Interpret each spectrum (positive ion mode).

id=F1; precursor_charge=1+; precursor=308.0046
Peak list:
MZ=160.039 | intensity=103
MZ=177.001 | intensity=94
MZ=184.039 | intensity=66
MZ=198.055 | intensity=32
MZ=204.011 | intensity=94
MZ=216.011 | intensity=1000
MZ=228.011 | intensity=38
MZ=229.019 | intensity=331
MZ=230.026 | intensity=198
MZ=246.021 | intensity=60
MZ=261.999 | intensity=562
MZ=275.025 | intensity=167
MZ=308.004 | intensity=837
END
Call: Likely formula C13H9NO4S2 ([M+H]+, ion C13H10NO4S2+). tR 3.6 min.
Annotated peaks: m/z 308.004 C13H10NO4S2+ (precursor); m/z 275.025 C13H9NO4S+•; m/z 229.019 C12H7NO2S+•; m/z 216.011 C11H6NO2S+ loss of C2H4O2S; m/z 204.011 C10H6NO2S+; m/z 184.039 C11H6NO2+; m/z 177.001 C9H5O2S+; m/z 160.039 C9H6NO2+

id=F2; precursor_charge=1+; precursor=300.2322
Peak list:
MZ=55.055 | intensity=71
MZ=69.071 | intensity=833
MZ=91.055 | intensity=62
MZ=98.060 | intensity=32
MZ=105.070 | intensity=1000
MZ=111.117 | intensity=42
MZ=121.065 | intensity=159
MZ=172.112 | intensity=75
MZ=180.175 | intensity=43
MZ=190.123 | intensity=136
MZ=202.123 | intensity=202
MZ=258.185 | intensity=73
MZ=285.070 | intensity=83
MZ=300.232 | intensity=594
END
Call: Composition C20H30NO+; not identified further. tR 3.6 min.
Annotated peaks: m/z 300.232 C20H30NO+ (precursor); m/z 202.123 C13H16NO+ loss of C7H14; m/z 190.123 C12H16NO+; m/z 180.175 C12H22N+; m/z 172.112 C12H14N+; m/z 121.065 C8H9O+; m/z 111.117 C8H15+; m/z 105.070 C8H9+; m/z 91.055 C7H7+; m/z 69.071 C5H9+; m/z 55.055 C4H7+

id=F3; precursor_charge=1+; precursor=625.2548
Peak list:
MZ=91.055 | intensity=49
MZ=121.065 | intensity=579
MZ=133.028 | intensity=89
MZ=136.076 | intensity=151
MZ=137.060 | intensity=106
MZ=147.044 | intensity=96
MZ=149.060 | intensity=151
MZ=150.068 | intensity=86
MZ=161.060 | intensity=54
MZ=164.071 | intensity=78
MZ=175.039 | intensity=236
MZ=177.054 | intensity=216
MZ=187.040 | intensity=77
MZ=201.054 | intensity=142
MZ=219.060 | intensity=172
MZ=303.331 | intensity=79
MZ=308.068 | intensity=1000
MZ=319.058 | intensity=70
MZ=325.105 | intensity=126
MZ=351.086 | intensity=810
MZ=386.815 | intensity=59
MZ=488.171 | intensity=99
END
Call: Likely formula C36H36N2O8 ([M+H]+, ion C36H37N2O8+). tR 3.7 min.
Annotated peaks: m/z 488.171 C28H26NO7+; m/z 351.086 C20H15O6+; m/z 319.058 C14H11N2O7+; m/z 308.068 C18H12O5+•; m/z 201.054 C12H9O3+; m/z 187.040 C11H7O3+; m/z 175.039 C10H7O3+; m/z 164.071 C9H10NO2+; m/z 161.060 C10H9O2+; m/z 149.060 C9H9O2+; m/z 147.044 C9H7O2+; m/z 137.060 C8H9O2+; m/z 136.076 C8H10NO+; m/z 133.028 C8H5O2+; m/z 121.065 C8H9O+; m/z 91.055 C7H7+
Structure candidates for C36H36N2O8 [M+H]+, most likely first: COc1cc(C=C(Oc2ccc(C=CC(=O)NCCc3ccc(O)cc3)cc2OC)C(=O)NCCc2ccc(O)cc2)ccc1O 19%; COc1ccc(C=C(Oc2ccc(C=CC(=O)NCCc3ccc(O)cc3)cc2OC)C(=O)NCCc2ccc(O)cc2)cc1O 8%; Grossamide or its isomer, COc1cc(C2Oc3c(OC)cc(C=CC(=O)NCCc4ccc(O)cc4)cc3C2C(=O)NCCc2ccc(O)cc2)ccc1O 7%; other 66%

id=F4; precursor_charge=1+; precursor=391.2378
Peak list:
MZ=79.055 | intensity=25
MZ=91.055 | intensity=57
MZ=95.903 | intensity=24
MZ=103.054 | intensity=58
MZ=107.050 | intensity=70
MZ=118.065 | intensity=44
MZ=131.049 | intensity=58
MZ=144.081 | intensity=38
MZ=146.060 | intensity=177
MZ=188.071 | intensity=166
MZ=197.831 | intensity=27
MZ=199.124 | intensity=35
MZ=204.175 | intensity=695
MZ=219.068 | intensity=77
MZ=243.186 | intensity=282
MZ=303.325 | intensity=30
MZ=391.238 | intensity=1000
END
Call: Composition C25H31N2O2+; not identified further. Another ion of the same compound would help confirm this. tR 3.8 min.
Annotated peaks: m/z 391.238 C25H31N2O2+ (precursor); m/z 243.186 C16H23N2+; m/z 219.068 C15H9NO+•; m/z 204.175 C14H22N+; m/z 199.124 C13H15N2+; m/z 188.071 C11H10NO2+; m/z 146.060 C9H8NO+; m/z 144.081 C10H10N+; m/z 131.049 C9H7O+; m/z 118.065 C8H8N+; m/z 107.050 C7H7O+; m/z 103.054 C8H7+; m/z 91.055 C7H7+

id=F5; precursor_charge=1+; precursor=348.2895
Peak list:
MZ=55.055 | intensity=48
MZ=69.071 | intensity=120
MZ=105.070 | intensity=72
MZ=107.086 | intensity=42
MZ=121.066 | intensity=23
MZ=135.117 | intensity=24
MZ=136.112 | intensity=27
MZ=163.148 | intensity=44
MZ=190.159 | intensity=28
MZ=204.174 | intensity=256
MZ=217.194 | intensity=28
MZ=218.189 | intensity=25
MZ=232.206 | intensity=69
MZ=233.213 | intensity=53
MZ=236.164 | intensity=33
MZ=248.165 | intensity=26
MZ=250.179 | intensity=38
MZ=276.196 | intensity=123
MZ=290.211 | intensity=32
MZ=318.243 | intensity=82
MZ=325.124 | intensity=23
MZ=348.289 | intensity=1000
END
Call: Composition C22H38NO2+; not identified further. Likely class: Carboxylic acids and derivatives. tR 3.8 min.
Annotated peaks: m/z 348.289 C22H38NO2+ (precursor); m/z 318.243 C20H32NO2+ loss of C2H6; m/z 276.196 C17H26NO2+ loss of C5H12; m/z 248.165 C15H22NO2+; m/z 232.206 C16H26N+; m/z 204.174 C14H22N+; m/z 163.148 C12H19+; m/z 136.112 C9H14N+; m/z 135.117 C10H15+; m/z 121.066 C8H9O+; m/z 107.086 C8H11+; m/z 105.070 C8H9+; m/z 69.071 C5H9+; m/z 55.055 C4H7+

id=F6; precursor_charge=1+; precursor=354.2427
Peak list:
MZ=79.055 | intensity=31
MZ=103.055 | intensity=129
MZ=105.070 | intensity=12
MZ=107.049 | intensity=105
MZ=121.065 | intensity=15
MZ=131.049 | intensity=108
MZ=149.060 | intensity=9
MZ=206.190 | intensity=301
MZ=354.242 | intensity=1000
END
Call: Composition C23H32NO2+; not identified further. tR 3.8 min.
Annotated peaks: m/z 354.242 C23H32NO2+ (precursor); m/z 206.190 C14H24N+; m/z 131.049 C9H7O+; m/z 121.065 C8H9O+; m/z 107.049 C7H7O+; m/z 103.055 C8H7+; m/z 79.055 C6H7+

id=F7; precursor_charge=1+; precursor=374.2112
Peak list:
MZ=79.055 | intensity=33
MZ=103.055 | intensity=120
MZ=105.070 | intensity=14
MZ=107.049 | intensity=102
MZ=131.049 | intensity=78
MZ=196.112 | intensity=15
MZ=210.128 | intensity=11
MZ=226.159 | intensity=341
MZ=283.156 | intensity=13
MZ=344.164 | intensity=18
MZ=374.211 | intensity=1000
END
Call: Composition C25H28NO2+; not identified further. tR 3.8 min.
Annotated peaks: m/z 374.211 C25H28NO2+ (precursor); m/z 226.159 C16H20N+; m/z 196.112 C14H14N+; m/z 131.049 C9H7O+; m/z 107.049 C7H7O+; m/z 105.070 C8H9+; m/z 103.055 C8H7+; m/z 79.055 C6H7+

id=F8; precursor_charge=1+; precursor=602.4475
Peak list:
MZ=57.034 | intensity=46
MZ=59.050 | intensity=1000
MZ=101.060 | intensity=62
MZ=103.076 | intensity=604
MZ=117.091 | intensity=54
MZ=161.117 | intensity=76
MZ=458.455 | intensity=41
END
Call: Likely formula C29H60O11 ([M+NH4]+, ion C29H64NO11+). Likely class: Organooxygen compounds. tR 3.8 min.
Annotated peaks: m/z 161.117 C8H17O3+; m/z 117.091 C6H13O2+; m/z 103.076 C5H11O2+; m/z 101.060 C5H9O2+; m/z 59.050 C3H7O+; m/z 57.034 C3H5O+
Structure candidates for C29H60O11 [M+NH4]+, most likely first: CC(O)COC(C)COC(C)COC(C)COC(C)COC(C)COC(C)COC(C)COC(C)COCCO (in silico) 13%; CC(CO)OCC(C)OCC(C)OCC(C)OCC(C)OCC(C)OCC(C)OCC(C)OCC(C)OCCO (in silico) 9%; CCOCC(O)COC(C)COC(C)COC(C)COC(C)COC(C)COC(C)COC(C)COC(C)CO 4%; other 74%

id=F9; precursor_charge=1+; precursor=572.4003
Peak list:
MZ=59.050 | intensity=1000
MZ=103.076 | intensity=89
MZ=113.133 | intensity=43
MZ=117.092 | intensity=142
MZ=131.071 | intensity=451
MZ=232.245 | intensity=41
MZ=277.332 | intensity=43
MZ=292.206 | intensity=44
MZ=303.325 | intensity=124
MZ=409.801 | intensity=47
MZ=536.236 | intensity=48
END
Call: Likely formula C27H54O11 ([M+NH4]+, ion C27H58NO11+). tR 3.9 min.
Annotated peaks: m/z 292.206 C21H26N+; m/z 131.071 C6H11O3+; m/z 117.092 C6H13O2+; m/z 113.133 C8H17+; m/z 103.076 C5H11O2+; m/z 59.050 C3H7O+
Structure candidates for C27H54O11 [M+NH4]+, most likely first: CC(O)COC(C)COC(C)COC(C)COC(C)COC(C)COC(C)COC(C)COC(C)C(=O)O (in silico) 10%; CC(O)COC(C)COC(C)COC(C)C(=O)OC(C)COC(C)COC(C)COC(C)COC(C)CO 8%; CC(O)COC(C)COC(C)COC(C)COC(C)COC(C)COC(C)COC(C)COCCC(=O)O 7%; other 75%

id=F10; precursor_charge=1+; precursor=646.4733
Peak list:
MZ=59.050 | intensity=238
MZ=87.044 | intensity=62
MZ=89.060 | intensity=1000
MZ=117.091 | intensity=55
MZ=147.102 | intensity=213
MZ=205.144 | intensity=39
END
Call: Likely formula C31H64O12 ([M+NH4]+, ion C31H68NO12+). tR 3.9 min.
Annotated peaks: m/z 147.102 C7H15O3+; m/z 117.091 C6H13O2+; m/z 89.060 C4H9O2+; m/z 87.044 C4H7O2+; m/z 59.050 C3H7O+
Structure candidates for C31H64O12 [M+NH4]+, most likely first: CC(CO)OCC(C)OCC(C)OCC(C)OCC(C)OCC(C)OCC(C)OCC(C)OCC(C)OCCOCCO (in silico) 13%; COCC(O)COC(C)COC(C)COC(C)COC(C)COC(C)COC(C)COC(C)COC(C)COC(C)CO 6%; CC(O)COC(C)COC(C)COC(C)COC(C)COC(C)COC(C)COC(C)COC(C)COCCOCCO (in silico) 3%; other 78%

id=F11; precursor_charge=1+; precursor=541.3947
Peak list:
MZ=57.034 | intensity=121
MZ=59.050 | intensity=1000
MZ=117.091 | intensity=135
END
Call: [M+H]+ of PPG (9) (C27H56O10); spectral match. CC(O)COC(C)COC(C)COC(C)COC(C)COC(C)COC(C)COC(C)COC(C)CO. Belongs to Organooxygen compounds. tR 3.9 min.
Annotated peaks: m/z 117.091 C6H13O2+; m/z 59.050 C3H7O+; m/z 57.034 C3H5O+

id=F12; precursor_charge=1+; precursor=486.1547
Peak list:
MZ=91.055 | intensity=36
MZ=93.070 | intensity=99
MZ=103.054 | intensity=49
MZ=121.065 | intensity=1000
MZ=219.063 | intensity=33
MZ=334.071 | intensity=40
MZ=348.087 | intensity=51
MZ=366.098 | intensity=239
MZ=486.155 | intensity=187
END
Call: Likely formula C28H23NO7 ([M+H]+, ion C28H24NO7+). tR 3.9 min.
Annotated peaks: m/z 486.155 C28H24NO7+ (precursor); m/z 366.098 C20H16NO6+; m/z 348.087 C20H14NO5+; m/z 121.065 C8H9O+; m/z 103.054 C8H7+; m/z 93.070 C7H9+
Structure candidates for C28H23NO7 [M+H]+, most likely first: COc1cc(-c2c3c(cc4cc(OC)c(O)cc24)C(=O)N(CCc2ccc(O)cc2)C3=O)ccc1O 43%; other 57%

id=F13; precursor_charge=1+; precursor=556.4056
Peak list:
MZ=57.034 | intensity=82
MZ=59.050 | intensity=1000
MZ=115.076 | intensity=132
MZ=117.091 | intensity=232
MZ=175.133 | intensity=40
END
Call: Likely formula C27H54O10 ([M+NH4]+, ion C27H58NO10+). tR 3.9 min.
Annotated peaks: m/z 175.133 C9H19O3+; m/z 117.091 C6H13O2+; m/z 115.076 C6H11O2+; m/z 59.050 C3H7O+; m/z 57.034 C3H5O+
Structure candidates for C27H54O10 [M+NH4]+, most likely first: CC(O)COC(C)COC(C)COC(C)COC(C)COC(C)COC(C)COC(C)COCC1CO1 (in silico) 11%; CC(CO)OCC(C)OCC(C)OCC(C)OCC(C)OCC(C)OCC(C)OCC(C)OCC1CO1 (in silico) 3%; other 86%

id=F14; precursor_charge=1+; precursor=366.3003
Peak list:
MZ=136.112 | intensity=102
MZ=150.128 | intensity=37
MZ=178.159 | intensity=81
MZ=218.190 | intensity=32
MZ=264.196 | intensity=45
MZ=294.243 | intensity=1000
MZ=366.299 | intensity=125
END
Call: Composition C22H40NO3+; not identified further. tR 3.9 min.
Annotated peaks: m/z 366.299 C22H40NO3+ (precursor); m/z 294.243 C18H32NO2+ loss of C4H8O; m/z 264.196 C16H26NO2+; m/z 178.159 C12H20N+; m/z 136.112 C9H14N+

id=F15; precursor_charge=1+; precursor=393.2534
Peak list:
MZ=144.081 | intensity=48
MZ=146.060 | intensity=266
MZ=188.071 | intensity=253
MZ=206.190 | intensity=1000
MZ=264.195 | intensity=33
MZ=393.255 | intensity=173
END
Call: Composition C25H33N2O2+; not identified further. tR 4.0 min.
Annotated peaks: m/z 393.255 C25H33N2O2+ (precursor); m/z 206.190 C14H24N+; m/z 188.071 C11H10NO2+; m/z 146.060 C9H8NO+; m/z 144.081 C10H10N+

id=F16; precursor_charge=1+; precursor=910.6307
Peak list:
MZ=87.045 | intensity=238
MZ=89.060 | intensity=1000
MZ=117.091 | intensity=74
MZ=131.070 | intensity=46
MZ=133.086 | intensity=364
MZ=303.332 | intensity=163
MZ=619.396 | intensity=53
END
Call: Likely formula C43H88O18 ([M+NH4]+, ion C43H92NO18+). Likely class: Organooxygen compounds. tR 4.0 min.
Annotated peaks: m/z 133.086 C6H13O3+; m/z 131.070 C6H11O3+; m/z 117.091 C6H13O2+; m/z 89.060 C4H9O2+; m/z 87.045 C4H7O2+
Structure candidates for C43H88O18 [M+NH4]+, most likely first: CCCCCCCCCOCCOCCOCCOCCOCCOCCOCCOCCOCCOCCOCCOCCOCCOCCOCCOCCOCCO 34%; other 66%

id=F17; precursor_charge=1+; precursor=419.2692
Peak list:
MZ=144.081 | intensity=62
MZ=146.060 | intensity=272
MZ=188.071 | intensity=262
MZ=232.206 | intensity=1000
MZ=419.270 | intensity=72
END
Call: Formula C27H34N2O2 ([M+H]+), rings plus double bonds: 12. No structure assigned. tR 4.0 min.
Annotated peaks: m/z 419.270 C27H35N2O2+ (precursor); m/z 232.206 C16H26N+; m/z 188.071 C11H10NO2+; m/z 146.060 C9H8NO+; m/z 144.081 C10H10N+

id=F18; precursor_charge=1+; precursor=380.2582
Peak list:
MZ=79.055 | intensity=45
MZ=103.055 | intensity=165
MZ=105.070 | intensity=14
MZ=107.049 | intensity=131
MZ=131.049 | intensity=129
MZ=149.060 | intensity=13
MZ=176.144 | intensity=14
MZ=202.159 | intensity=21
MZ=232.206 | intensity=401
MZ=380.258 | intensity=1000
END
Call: Composition C25H34NO2+; not identified further. tR 4.1 min.
Annotated peaks: m/z 380.258 C25H34NO2+ (precursor); m/z 232.206 C16H26N+; m/z 202.159 C14H20N+; m/z 131.049 C9H7O+; m/z 107.049 C7H7O+; m/z 103.055 C8H7+; m/z 79.055 C6H7+

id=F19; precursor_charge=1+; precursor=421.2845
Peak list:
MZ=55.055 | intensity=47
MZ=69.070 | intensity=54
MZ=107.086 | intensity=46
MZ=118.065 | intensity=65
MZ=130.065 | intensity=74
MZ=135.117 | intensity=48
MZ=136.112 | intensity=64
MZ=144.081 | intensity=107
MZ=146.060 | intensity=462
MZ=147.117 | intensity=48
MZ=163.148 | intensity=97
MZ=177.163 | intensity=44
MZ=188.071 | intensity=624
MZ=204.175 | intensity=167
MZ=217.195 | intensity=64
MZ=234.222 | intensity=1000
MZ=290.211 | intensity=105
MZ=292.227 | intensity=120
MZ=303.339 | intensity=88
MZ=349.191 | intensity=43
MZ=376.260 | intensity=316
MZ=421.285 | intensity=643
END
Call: Composition C27H37N2O2+; not identified further. tR 4.1 min.
Annotated peaks: m/z 421.285 C27H37N2O2+ (precursor); m/z 349.191 C22H25N2O2+ loss of C5H12; m/z 234.222 C16H28N+; m/z 217.195 C16H25+; m/z 204.175 C14H22N+; m/z 188.071 C11H10NO2+; m/z 163.148 C12H19+; m/z 147.117 C11H15+; m/z 146.060 C9H8NO+; m/z 144.081 C10H10N+; m/z 136.112 C9H14N+; m/z 135.117 C10H15+; m/z 130.065 C9H8N+; m/z 118.065 C8H8N+; m/z 107.086 C8H11+; m/z 69.070 C5H9+; m/z 55.055 C4H7+

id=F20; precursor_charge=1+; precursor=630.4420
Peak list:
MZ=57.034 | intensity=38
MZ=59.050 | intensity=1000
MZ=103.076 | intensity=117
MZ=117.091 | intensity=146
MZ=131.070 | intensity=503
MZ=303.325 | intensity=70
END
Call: Likely formula C30H60O12 ([M+NH4]+, ion C30H64NO12+). tR 4.2 min.
Annotated peaks: m/z 131.070 C6H11O3+; m/z 117.091 C6H13O2+; m/z 103.076 C5H11O2+; m/z 59.050 C3H7O+
Structure candidates for C30H60O12 [M+NH4]+, most likely first: CC(O)COC(C)COC(C)COC(C)COC(C)COC(C)COC(C)COC(C)COC(C)COC(C)C(=O)O (in silico) 11%; CC(O)COC(C)COC(C)COC(C)COC(C)COC(C)COC(C)COC(C)COC(C)COCCC(=O)O 4%; other 85%

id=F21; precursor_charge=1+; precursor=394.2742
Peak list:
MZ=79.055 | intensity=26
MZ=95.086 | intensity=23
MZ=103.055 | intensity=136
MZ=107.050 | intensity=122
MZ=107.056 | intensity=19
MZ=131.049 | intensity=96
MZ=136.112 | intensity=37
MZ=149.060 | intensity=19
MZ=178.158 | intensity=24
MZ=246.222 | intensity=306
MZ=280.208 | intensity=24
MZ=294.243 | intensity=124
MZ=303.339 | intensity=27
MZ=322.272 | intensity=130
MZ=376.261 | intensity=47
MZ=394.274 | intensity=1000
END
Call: Composition C26H36NO2+; not identified further. tR 4.3 min.
Annotated peaks: m/z 394.274 C26H36NO2+ (precursor); m/z 294.243 C18H32NO2+; m/z 246.222 C17H28N+; m/z 149.060 C9H9O2+; m/z 136.112 C9H14N+; m/z 131.049 C9H7O+; m/z 107.050 C7H7O+; m/z 103.055 C8H7+; m/z 95.086 C7H11+; m/z 79.055 C6H7+

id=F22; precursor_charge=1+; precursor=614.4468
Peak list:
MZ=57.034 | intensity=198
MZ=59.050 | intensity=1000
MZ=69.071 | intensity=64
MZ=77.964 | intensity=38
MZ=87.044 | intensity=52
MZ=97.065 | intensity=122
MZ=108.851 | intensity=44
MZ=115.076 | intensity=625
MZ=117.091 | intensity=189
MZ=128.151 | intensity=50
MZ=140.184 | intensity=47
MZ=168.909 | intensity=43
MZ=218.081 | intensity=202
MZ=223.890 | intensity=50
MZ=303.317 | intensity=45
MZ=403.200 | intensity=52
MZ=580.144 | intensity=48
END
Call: Likely formula C30H60O11 ([M+NH4]+, ion C30H64NO11+). Likely class: Organooxygen compounds. tR 4.4 min.
Annotated peaks: m/z 117.091 C6H13O2+; m/z 115.076 C6H11O2+; m/z 97.065 C6H9O+; m/z 87.044 C4H7O2+; m/z 69.071 C5H9+; m/z 59.050 C3H7O+; m/z 57.034 C3H5O+
Structure candidates for C30H60O11 [M+NH4]+, most likely first: CC(O)COC(C)COC(C)COC(C)COC(C)COC(C)COC(C)COC(C)COC(C)COCC1CO1 (in silico) 16%; CC(CO)OCC(C)OCC(C)OCC(C)OCC(C)OCC(C)OCC(C)OCC(C)OCC(C)OCC1CO1 (in silico) 6%; other 78%

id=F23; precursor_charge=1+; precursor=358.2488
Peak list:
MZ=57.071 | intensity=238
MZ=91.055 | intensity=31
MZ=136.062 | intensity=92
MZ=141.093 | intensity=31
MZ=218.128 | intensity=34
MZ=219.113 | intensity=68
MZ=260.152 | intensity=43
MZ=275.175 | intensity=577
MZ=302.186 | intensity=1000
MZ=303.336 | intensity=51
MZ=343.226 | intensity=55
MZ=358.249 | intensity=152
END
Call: Likely formula C21H31N3O2 ([M+H]+, ion C21H32N3O2+). tR 4.4 min.
Annotated peaks: m/z 358.249 C21H32N3O2+ (precursor); m/z 302.186 C17H24N3O2+ loss of C4H8; m/z 275.175 C16H23N2O2+ loss of C5H9N; m/z 219.113 C12H15N2O2+; m/z 57.071 C4H9+

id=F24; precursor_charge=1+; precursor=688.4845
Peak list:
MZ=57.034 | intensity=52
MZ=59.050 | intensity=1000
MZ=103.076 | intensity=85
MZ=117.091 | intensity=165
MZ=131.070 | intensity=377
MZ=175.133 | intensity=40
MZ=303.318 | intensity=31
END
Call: Likely formula C33H66O13 ([M+NH4]+, ion C33H70NO13+). Likely class: Organooxygen compounds. tR 4.5 min.
Annotated peaks: m/z 131.070 C6H11O3+; m/z 117.091 C6H13O2+; m/z 103.076 C5H11O2+; m/z 59.050 C3H7O+; m/z 57.034 C3H5O+
Structure candidates for C33H66O13 [M+NH4]+, most likely first: CC(O)COC(C)COC(C)COC(C)COC(C)COC(C)COC(C)COC(C)COC(C)COC(C)COC(C)C(=O)O (in silico) 10%; CC(O)COC(C)COC(C)COC(C)COC(C)COC(C)COC(C)COC(C)COC(C)COC(C)COCCC(=O)O 8%; other 82%

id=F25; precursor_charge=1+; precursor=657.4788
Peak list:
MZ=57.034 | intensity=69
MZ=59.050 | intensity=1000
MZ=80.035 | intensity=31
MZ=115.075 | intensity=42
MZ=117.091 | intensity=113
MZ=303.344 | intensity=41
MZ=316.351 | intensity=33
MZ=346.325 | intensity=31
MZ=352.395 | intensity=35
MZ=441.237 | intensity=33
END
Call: [M+H]+ of C33H68O12: PPG (11), CC(O)COC(C)COC(C)COC(C)COC(C)COC(C)COC(C)COC(C)COC(C)COC(C)COC(C)CO. Likely class: Organooxygen compounds. tR 4.5 min.
Annotated peaks: m/z 117.091 C6H13O2+; m/z 115.075 C6H11O2+; m/z 59.050 C3H7O+; m/z 57.034 C3H5O+
Structure candidates for C33H68O12 [M+H]+, most likely first: PPG (11), CC(O)COC(C)COC(C)COC(C)COC(C)COC(C)COC(C)COC(C)COC(C)COC(C)COC(C)CO 91%; other 9%

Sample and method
Sample origin: Staphylococcus
Mass spectrometer: Q Exactive HF
Preparation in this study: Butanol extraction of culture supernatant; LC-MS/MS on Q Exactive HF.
Medium: BM
Study: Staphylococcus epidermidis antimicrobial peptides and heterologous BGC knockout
